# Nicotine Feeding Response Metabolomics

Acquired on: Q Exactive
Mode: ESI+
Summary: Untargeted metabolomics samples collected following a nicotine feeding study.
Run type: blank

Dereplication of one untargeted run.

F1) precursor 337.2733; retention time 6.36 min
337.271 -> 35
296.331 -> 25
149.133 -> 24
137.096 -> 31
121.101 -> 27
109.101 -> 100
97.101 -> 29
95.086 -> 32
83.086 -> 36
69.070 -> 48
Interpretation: Ion formula C21H37O3+; adduct and structure open. Confidence 0.99.
Assigned peaks: m/z 337.271 precursor; m/z 149.133 C11H17+; m/z 137.096 C9H13O+; m/z 121.101 C9H13+; m/z 109.101 C8H13+; m/z 97.101 C7H13+; m/z 95.086 C7H11+; m/z 83.086 C6H11+; m/z 69.070 C5H9+

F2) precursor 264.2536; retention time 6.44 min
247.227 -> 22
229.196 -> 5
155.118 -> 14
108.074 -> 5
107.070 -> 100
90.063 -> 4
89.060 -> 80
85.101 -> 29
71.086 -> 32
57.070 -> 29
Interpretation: C14H34NO3+; most likely C14H30O3 as [M+NH4]+. No structure assigned. Confidence 0.96.
Assigned peaks: m/z 247.227 C14H31O3+ loss of NH3; m/z 107.070 C4H11O3+; m/z 85.101 C6H13+; m/z 71.086 C5H11+; m/z 57.070 C4H9+
Possible structures for C14H30O3 [M+NH4]+ (probability): 2-(2-decoxyethoxy)ethanol, CCCCCCCCCCOCCOCCO: 24%; 2-[2-(8-methylnonoxy)ethoxy]ethanol, CC(C)CCCCCCCOCCOCCO: 8%; 2-[2-(7-methylnonoxy)ethoxy]ethanol, CCC(C)CCCCCCOCCOCCO: 4%; none of these: 64%

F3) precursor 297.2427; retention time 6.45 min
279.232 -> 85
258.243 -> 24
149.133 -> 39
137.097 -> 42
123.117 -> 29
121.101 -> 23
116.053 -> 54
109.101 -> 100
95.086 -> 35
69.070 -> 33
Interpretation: Ion formula C18H33O3+; adduct and structure open. Confidence 1.00.
Assigned peaks: m/z 279.232 C18H31O2+ loss of H2O; m/z 149.133 C11H17+; m/z 137.097 C9H13O+; m/z 123.117 C9H15+; m/z 121.101 C9H13+; m/z 109.101 C8H13+; m/z 95.086 C7H11+; m/z 69.070 C5H9+

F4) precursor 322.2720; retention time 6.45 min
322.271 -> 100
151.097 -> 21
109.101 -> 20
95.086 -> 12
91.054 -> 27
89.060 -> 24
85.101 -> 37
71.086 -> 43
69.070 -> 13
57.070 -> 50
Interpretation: Ion formula C18H37NNaO2+; adduct and structure open. Another ion of the same compound would help confirm this. Confidence 0.98.
Assigned peaks: m/z 322.271 precursor; m/z 109.101 C8H13+; m/z 95.086 C7H11+; m/z 91.054 C7H7+; m/z 85.101 C6H13+; m/z 71.086 C5H11+; m/z 69.070 C5H9+; m/z 57.070 C4H9+

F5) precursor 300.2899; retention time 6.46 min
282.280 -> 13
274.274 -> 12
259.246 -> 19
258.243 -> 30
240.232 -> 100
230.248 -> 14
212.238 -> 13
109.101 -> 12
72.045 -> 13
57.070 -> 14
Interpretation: Ion formula C18H38NO2+; adduct and structure open. Confidence 1.00.
Assigned peaks: m/z 282.280 C18H36NO+ loss of H2O; m/z 274.274 C16H36NO2+ loss of C2H2; m/z 258.243 C15H32NO2+ loss of C3H6; m/z 240.232 C15H30NO+ loss of C3H8O; m/z 230.248 C14H32NO+ loss of C4H6O; m/z 212.238 C14H30N+ loss of C4H8O2; m/z 109.101 C8H13+; m/z 57.070 C4H9+

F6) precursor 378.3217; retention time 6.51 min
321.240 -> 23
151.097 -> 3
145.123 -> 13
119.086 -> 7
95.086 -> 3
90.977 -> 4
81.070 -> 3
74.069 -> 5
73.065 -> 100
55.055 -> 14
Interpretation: Ion formula C20H44NO5+; adduct and structure open. Confidence 0.98.
Assigned peaks: m/z 145.123 C8H17O2+; m/z 119.086 C9H11+; m/z 73.065 C4H9O+; m/z 55.055 C4H7+
Possible structures (probability): 1,6,11,16,21-pentaoxacyclopentacosane, C1CCOCCCCOCCCCOCCCCOCCCCOC1 as [M+NH4]+: 49%; 4-[4-[4-[4-(4-aminobutoxy)butoxy]butoxy]butoxy]butan-1-ol, NCCCCOCCCCOCCCCOCCCCOCCCCO as [M+H]+: 6%; none of these: 45%

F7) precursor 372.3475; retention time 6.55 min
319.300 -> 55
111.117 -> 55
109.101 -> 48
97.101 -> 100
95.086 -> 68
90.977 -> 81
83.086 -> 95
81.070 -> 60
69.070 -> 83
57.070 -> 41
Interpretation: Ion formula C22H46NO3+; adduct and structure open. Confidence 0.99.
Assigned peaks: m/z 319.300 C22H39O+ loss of 2 H2O + NH3; m/z 111.117 C8H15+; m/z 109.101 C8H13+; m/z 97.101 C7H13+; m/z 95.086 C7H11+; m/z 83.086 C6H11+; m/z 81.070 C6H9+; m/z 69.070 C5H9+; m/z 57.070 C4H9+

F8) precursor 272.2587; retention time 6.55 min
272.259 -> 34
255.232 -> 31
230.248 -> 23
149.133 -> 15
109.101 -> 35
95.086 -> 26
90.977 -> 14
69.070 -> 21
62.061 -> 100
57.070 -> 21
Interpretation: [M+H]+ of NAE 14:0, C16H33NO2 (rule-based lipid annotation).
Assigned peaks: m/z 272.259 precursor; m/z 255.232 C16H31O2+ loss of NH3; m/z 230.248 C14H32NO+ loss of C2H2O; m/z 149.133 C11H17+; m/z 109.101 C8H13+; m/z 95.086 C7H11+; m/z 69.070 C5H9+; m/z 62.061 C2H8NO+; m/z 57.070 C4H9+

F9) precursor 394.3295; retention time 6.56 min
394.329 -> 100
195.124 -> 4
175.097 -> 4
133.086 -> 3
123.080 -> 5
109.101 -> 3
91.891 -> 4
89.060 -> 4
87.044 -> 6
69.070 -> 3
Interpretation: Ion formula C22H45NNaO3+; adduct and structure open. Another ion of the same compound would help confirm this. Confidence 0.97.
Assigned peaks: m/z 394.329 precursor; m/z 123.080 C8H11O+; m/z 109.101 C8H13+; m/z 87.044 C4H7O2+; m/z 69.070 C5H9+

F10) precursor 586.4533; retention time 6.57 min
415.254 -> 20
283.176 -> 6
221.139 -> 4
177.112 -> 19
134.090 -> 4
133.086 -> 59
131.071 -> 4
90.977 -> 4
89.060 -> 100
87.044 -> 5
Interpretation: C29H64NO10+; most likely C29H60O10 as [M+NH4]+. No structure assigned. Likely class: Organooxygen compounds. Confidence 0.94.
Assigned peaks: m/z 415.254 C18H39O10+; m/z 283.176 C12H27O7+; m/z 177.112 C8H17O4+; m/z 133.086 C6H13O3+; m/z 89.060 C4H9O2+; m/z 87.044 C4H7O2+
Possible structures for C29H60O10 [M+NH4]+ (probability): CCCCCCCCCCCOCCOCCOCCOCCOCCOCCOCCOCCOCCO: 17%; CCCCCCCCCC(C)OCCOCCOCCOCCOCCOCCOCCOCCOCCO (in silico): 5%; none of these: 78%

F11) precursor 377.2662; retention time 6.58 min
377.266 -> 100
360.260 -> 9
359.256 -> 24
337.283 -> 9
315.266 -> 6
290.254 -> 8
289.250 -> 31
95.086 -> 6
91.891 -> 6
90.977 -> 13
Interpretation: C21H38NaO4+; most likely C21H38O4 as [M+Na]+. No structure assigned. Confidence 0.94.
Assigned peaks: m/z 377.266 precursor; m/z 359.256 C21H36NaO3+ loss of H2O; m/z 315.266 C20H36NaO+ loss of CH2O3; m/z 289.250 C18H34NaO+ loss of C3H4O3; m/z 95.086 C7H11+

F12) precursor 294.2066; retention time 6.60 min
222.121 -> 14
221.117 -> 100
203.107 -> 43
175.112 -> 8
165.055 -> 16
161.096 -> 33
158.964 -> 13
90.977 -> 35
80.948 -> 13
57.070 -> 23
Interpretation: Ion formula C17H28NO3+; adduct and structure open. Confidence 1.00.
Assigned peaks: m/z 221.117 C13H17O3+ loss of C4H11N; m/z 175.112 C12H15O+; m/z 165.055 C9H9O3+; m/z 161.096 C11H13O+; m/z 57.070 C4H9+
